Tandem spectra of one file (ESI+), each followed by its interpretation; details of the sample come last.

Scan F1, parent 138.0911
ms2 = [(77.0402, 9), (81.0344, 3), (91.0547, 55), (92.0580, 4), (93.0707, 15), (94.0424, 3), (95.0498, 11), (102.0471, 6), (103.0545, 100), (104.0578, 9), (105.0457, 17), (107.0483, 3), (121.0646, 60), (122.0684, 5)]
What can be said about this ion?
Putatively Tyramine (C8H11NO, [M+H]+): NCCc1ccc(O)cc1. Compound class: Benzene and substituted derivatives. It comes off at 20 s.
Peak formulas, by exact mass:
  81.0344: C5H5O+ (C3H7N lost)
  91.0547: C7H7+ benzyl/tropylium
  93.0707: C7H9+ (CH3NO lost)
  95.0498: C6H7O+ (C2H5N lost)
  103.0545: C8H7+ (H2O + NH3 lost)
  121.0646: C8H9O+ (NH3 lost)

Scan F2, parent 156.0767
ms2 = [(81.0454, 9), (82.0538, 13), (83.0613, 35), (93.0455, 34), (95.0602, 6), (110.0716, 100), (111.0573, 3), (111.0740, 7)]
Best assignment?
[M+H]+, C6H9N3O2, c1(CC(N)C(=O)O)cnc[nH]1, histidine [level 2]. Class: Organic acids and derivatives > Carboxylic acids and derivatives. It comes off at 12 s.
Peak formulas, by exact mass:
  81.0454: C4H5N2+ (*Cc1cnc[nH]1)
  83.0613: C4H7N2+ (*Cc1cnc[nH]1)
  93.0455: C5H5N2+ (CH5NO2 lost)
  95.0602: C5H7N2+ (CH3NO2 lost)
  110.0716: C5H8N3+ histidine immonium

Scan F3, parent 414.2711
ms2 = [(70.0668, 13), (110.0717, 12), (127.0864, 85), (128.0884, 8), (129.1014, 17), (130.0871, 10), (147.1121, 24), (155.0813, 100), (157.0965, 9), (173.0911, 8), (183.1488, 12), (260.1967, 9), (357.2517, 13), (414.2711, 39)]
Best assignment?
Likely formula C19H35N5O5 ([M+H]+, ion C19H36N5O5+). Likely class: Polypeptides. (p = 0.97). It comes off at 26 s.
Chance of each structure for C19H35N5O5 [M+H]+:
  17% CC(C)CC(NC(=O)C1CCCN1C(=O)CN)C(=O)NC(CCCCN)C(=O)O (in silico)
  6% CCC(C)C(NC(=O)C1CCCN1C(=O)CN)C(=O)NC(CCCCN)C(=O)O (in silico)
  77% not listed
Peak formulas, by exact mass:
  110.0717: C5H8N3+
  127.0864: C6H11N2O+
  130.0871: C6H12NO2+
  147.1121: C6H15N2O2+
  155.0813: C7H11N2O2+
  157.0965: C7H13N2O2+
  183.1488: C10H19N2O+
  260.1967: C12H26N3O3+
  414.2711: precursor

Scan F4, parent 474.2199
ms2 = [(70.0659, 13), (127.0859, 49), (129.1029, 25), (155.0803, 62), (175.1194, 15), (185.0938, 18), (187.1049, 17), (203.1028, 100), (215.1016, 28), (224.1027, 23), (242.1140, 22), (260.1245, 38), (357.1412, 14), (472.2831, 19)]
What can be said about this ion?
Likely formula C19H31N5O9 ([M+H]+, ion C19H32N5O9+). (p = 0.96). It comes off at 25 s.
Chance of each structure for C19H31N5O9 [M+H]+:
  18% CC(C)C(N)C(=O)NC(CC(=O)O)C(=O)NCC(=O)N1CCCC1C(=O)NC(CO)C(=O)O (in silico)
  82% not listed
Peak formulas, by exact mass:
  70.0659: C4H8N+
  127.0859: C6H11N2O+
  129.1029: C6H13N2O+
  155.0803: C5H9N5O+•
  175.1194: C6H15N4O2+
  203.1028: C8H15N2O4+
  215.1016: C7H13N5O3+•
  224.1027: C10H14N3O3+
  242.1140: C10H16N3O4+
  260.1245: C10H18N3O5+
  357.1412: C14H21N4O7+

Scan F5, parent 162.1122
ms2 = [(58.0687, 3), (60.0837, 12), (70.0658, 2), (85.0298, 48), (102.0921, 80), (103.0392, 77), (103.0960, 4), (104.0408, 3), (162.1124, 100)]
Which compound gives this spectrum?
The ion is C7H16NO3+. (p = 1.00). It comes off at 14 s.
Peak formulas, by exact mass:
  102.0921: C5H12NO+ (C2H4O2 lost)
  103.0392: C4H7O3+ (C3H9N lost)
  162.1124: precursor

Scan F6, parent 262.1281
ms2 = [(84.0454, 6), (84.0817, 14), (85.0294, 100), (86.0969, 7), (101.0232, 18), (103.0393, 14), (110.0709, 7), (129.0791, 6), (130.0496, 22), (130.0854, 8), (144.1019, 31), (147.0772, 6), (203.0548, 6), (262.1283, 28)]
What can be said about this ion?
Lipid: CAR 4:1;O2 (C11H19NO6, [M+H]+). It comes off at 19 s.
Peak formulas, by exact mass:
  84.0454: C4H6NO+
  84.0817: C5H10N+
  85.0294: C4H5O2+
  86.0969: C5H12N+
  101.0232: C4H5O3+
  103.0393: C4H7O3+
  130.0496: C5H8NO3+
  144.1019: C7H14NO2+
  203.0548: C8H11O6+ (C3H9N lost)
  262.1283: precursor

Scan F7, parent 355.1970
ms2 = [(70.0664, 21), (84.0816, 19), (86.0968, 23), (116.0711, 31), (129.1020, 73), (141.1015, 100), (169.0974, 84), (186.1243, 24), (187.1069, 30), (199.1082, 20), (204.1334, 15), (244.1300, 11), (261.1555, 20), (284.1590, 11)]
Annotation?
Likely formula C16H26N4O5 ([M+H]+, ion C16H27N4O5+). (p = 0.91). It comes off at 32 s.
Chance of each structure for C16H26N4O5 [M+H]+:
  50% CC(N)C(=O)N1CCCC1C(=O)NC(C)C(=O)N1CCCC1C(=O)O
  50% not listed
Peak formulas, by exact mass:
  84.0816: C5H10N+
  86.0968: C5H12N+
  116.0711: C5H10NO2+
  129.1020: C6H13N2O+
  141.1015: C7H13N2O+
  169.0974: C8H13N2O2+
  186.1243: C8H16N3O2+
  187.1069: C8H15N2O3+
  199.1082: C9H15N2O3+
  204.1334: C8H18N3O3+
  244.1300: C10H18N3O4+
  261.1555: C10H21N4O4+ (C6H6O lost)

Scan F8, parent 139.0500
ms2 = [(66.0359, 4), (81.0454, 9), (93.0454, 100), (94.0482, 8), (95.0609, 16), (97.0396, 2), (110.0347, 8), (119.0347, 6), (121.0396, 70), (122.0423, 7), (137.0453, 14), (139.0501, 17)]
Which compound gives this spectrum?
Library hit: Urocanic acid; C6H6N2O2; [M+H]+; O=C(O)C=Cc1c[nH]cn1. (Organoheterocyclic compounds / Azoles). It comes off at 18 s.
Peak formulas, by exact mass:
  93.0454: C5H5N2+ (CH2O2 lost)
  95.0609: C5H7N2+ (CO2 lost)
  97.0396: C4H5N2O+ (C2H2O lost)
  121.0396: C6H5N2O+ (H2O lost)

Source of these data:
Source given for the study: food metagenome
Acquired on: maXis
Material: beef
Method: C18 reversed-phase UHPLC, maXis Impact, positive mode
Extract: ethanol
Project: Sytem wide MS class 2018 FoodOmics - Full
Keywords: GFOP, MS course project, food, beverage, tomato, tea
